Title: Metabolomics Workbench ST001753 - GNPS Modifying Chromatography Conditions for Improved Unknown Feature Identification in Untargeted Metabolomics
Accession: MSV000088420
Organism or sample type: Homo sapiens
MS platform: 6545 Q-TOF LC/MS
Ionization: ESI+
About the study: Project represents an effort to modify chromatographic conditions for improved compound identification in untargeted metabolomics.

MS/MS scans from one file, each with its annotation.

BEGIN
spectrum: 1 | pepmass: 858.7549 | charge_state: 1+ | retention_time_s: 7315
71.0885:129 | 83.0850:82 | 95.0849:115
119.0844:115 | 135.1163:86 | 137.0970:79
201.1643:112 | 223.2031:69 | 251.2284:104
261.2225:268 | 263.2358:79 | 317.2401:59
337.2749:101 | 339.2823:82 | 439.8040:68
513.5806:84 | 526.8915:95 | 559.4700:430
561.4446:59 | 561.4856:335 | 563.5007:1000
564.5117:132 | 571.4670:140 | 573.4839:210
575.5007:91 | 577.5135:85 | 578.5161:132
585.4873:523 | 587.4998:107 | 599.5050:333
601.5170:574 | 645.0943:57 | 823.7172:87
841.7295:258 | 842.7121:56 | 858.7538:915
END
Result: triacylglycerol; TG 51:4; C54H96O6; [M+NH4]+. Sum composition; the individual chains are not resolved.

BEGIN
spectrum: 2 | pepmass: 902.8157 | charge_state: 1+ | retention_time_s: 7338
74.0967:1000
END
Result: The ion is C57H108NO6+.

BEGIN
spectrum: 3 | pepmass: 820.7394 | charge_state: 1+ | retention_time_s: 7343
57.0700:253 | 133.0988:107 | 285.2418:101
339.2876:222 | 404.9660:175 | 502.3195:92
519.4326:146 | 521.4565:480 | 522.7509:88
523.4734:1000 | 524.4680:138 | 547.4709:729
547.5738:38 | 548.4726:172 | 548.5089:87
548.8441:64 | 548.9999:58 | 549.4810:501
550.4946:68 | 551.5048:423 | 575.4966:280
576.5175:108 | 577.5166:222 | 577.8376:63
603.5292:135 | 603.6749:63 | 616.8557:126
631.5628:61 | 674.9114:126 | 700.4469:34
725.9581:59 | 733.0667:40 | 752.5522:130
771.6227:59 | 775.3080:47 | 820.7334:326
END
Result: Level 3: TG 48:2 | C51H94O6 | [M+NH4]+.

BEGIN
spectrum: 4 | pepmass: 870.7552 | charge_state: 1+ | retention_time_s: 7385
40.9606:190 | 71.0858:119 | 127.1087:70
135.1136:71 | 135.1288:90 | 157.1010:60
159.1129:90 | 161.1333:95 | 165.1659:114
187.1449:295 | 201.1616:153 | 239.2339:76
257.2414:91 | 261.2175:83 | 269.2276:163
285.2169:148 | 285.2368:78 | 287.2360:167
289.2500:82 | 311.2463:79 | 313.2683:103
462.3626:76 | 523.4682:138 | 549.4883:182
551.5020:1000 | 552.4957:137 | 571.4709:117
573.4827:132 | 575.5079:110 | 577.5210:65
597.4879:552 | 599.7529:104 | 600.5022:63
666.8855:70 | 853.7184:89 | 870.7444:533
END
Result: Lipid: TG 52:5 (C55H96O6, [M+NH4]+).

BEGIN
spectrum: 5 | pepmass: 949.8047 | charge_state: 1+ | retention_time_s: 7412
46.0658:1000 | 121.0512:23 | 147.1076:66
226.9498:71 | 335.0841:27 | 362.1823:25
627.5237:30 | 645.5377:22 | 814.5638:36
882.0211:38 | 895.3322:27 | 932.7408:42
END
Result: Unassigned.

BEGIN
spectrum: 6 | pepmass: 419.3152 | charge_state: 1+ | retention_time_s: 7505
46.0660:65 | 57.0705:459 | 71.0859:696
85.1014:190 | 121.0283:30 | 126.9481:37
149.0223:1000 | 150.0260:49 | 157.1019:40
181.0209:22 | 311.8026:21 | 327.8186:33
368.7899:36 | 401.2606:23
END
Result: Diisononyl phthalate, C26H42O4, [M+H]+, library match (level 2). SMILES CC(C)CCCCCCOC(=O)c1ccccc1C(=O)OCCCCCCC(C)C A positional isomer or stereoisomer could give the same spectrum. Belongs to Benzenoids / Benzene and substituted derivatives.

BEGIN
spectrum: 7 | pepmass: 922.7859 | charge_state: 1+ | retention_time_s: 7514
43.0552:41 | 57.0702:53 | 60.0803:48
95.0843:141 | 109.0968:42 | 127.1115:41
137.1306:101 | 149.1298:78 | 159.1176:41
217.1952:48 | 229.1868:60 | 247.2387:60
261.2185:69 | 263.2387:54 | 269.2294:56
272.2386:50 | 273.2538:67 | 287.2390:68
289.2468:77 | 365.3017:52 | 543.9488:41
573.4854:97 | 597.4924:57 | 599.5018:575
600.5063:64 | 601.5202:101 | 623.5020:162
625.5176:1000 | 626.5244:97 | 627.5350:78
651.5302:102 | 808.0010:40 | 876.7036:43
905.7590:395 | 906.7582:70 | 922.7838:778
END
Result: Main product ions: 905.7590 C59H101O6+, 625.5176 C41H69O4+, 599.5018 C39H67O4+. Level 3: TG 56:7 | C59H100O6 | [M+NH4]+.

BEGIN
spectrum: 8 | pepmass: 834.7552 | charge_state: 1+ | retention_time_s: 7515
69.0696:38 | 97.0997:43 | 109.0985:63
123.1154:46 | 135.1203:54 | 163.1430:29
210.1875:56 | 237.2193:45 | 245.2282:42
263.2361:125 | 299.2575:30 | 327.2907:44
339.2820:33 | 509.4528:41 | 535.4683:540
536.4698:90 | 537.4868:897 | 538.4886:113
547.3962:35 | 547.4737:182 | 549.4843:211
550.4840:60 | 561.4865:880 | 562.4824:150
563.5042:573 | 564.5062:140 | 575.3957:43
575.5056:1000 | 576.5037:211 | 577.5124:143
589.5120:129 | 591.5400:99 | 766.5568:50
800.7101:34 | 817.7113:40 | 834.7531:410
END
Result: triacylglycerol; TG 49:2; C52H96O6; [M+NH4]+. Only the total of carbons and double bonds is known.

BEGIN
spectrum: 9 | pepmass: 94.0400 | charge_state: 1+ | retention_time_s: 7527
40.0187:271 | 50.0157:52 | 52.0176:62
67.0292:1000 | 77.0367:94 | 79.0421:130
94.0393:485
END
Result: Assigned ions: 67.0292 C3H3N2+, 40.0187 C2H2N+. C4H4N3+; most likely C4H3N3 as [M+H]+. No structure assigned.
Possible structures for C4H3N3 [M+H]+ (probability): 1H-imidazole-5-carbonitrile, N#Cc1cnc[nH]1, p=0.08 | 2-(aminomethylidene)propanedinitrile, N#CC(C#N)=CN, p=0.07 | other, p=0.85

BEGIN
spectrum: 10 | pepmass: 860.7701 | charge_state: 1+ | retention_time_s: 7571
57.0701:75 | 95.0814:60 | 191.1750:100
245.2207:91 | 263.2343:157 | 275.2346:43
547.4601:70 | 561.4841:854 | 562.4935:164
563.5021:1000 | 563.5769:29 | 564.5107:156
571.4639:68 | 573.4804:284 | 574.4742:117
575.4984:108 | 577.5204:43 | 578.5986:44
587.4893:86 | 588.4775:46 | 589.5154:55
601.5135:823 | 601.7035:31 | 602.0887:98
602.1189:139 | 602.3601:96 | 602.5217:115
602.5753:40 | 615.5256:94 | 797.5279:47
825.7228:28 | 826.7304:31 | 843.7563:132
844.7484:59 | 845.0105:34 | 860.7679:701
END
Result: Fragment formulas: 589.5154 C38H69O4+, 563.5021 C36H67O4+, 57.0701 C4H9+. Lipid: TG 51:3 (C54H98O6, [M+NH4]+). Only the total of carbons and double bonds is known.

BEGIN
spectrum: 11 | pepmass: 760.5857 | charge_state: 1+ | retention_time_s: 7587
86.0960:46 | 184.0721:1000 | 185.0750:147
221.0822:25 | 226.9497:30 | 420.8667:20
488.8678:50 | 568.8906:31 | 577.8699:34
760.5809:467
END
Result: Level 3: PC 34:1 | C42H82NO8P | [M+H]+. Only the total of carbons and double bonds is known.

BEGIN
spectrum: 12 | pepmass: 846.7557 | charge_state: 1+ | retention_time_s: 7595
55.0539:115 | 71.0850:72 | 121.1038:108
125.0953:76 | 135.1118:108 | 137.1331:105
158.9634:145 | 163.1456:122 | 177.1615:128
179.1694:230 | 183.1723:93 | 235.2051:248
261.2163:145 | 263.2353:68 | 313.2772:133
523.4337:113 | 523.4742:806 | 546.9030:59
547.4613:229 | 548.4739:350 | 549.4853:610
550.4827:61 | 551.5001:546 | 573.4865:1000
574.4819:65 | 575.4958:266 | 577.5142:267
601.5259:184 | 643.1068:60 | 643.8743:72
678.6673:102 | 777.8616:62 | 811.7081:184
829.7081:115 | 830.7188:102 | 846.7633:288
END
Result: Level 3: TG 50:3 | C53H96O6 | [M+NH4]+.

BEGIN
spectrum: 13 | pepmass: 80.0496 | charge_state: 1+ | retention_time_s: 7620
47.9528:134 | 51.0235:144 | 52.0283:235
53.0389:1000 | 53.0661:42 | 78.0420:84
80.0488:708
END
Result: The ion is C5H6N+.

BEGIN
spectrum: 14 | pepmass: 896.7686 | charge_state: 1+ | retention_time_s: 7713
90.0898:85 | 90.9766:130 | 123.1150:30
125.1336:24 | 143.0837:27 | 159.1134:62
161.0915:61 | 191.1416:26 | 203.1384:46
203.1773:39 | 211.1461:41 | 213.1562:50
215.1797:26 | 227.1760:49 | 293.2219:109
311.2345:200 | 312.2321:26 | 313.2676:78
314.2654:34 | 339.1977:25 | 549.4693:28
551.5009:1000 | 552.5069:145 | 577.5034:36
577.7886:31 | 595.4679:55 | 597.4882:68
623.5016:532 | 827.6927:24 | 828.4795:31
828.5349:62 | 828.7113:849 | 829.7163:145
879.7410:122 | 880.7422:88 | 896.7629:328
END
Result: Peaks explained: 623.5016 C41H67O4+, 551.5009 C35H67O4+. Lipid: TG 54:6 (C57H98O6, [M+NH4]+).

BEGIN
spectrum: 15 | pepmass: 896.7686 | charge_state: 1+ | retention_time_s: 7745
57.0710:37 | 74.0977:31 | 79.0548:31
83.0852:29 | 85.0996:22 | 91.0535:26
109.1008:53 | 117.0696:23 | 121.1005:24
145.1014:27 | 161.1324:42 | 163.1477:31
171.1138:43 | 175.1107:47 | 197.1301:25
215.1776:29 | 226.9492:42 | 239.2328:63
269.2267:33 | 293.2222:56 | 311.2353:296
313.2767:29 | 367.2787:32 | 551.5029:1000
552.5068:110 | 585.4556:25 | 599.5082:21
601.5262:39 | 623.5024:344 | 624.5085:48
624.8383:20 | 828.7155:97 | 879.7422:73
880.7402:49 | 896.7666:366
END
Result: Lipid: TG 54:6 (C57H98O6, [M+NH4]+). Only the total of carbons and double bonds is known.

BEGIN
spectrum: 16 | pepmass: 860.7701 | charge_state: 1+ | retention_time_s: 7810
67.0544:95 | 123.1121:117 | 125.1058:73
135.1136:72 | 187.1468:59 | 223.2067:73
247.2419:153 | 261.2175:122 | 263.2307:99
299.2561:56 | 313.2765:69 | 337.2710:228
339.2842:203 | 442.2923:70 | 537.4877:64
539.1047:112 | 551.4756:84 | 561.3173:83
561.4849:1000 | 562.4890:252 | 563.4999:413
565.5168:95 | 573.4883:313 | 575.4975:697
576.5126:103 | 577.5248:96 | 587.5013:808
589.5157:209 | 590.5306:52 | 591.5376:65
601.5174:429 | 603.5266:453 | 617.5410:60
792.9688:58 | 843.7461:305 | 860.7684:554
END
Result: Peaks explained: 601.5174 C39H69O4+, 587.5013 C38H67O4+, 561.4849 C36H65O4+. Level 3: TG 51:3 | C54H98O6 | [M+NH4]+. Only the total of carbons and double bonds is known.

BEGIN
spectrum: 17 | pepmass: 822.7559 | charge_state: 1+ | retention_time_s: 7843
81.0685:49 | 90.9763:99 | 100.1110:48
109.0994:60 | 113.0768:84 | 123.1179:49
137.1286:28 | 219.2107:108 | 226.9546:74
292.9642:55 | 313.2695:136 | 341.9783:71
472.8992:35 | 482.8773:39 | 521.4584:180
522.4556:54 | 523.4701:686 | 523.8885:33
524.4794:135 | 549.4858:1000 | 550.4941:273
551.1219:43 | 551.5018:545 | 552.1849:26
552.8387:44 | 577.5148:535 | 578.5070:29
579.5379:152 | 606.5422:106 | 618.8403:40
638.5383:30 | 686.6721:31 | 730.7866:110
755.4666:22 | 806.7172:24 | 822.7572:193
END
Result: Main product ions: 606.5422 C38H72NO4+, 551.5018 C35H67O4+, 549.4858 C35H65O4+, 523.4701 C33H63O4+, 219.2107 C16H27+, 100.1110 C6H14N+. Level 3: TG 48:1 | C51H96O6 | [M+NH4]+.

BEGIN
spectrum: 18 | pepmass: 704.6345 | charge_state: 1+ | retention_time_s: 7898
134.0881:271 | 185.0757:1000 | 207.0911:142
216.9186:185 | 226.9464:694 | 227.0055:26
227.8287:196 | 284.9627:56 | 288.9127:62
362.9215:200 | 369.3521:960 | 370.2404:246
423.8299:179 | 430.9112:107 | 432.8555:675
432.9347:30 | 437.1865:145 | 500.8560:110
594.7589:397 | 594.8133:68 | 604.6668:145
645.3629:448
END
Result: CE 21:4, C48H78O2, [M+NH4]+; cholesteryl ester by its class-specific fragments. Double-bond position and branching are not determined.
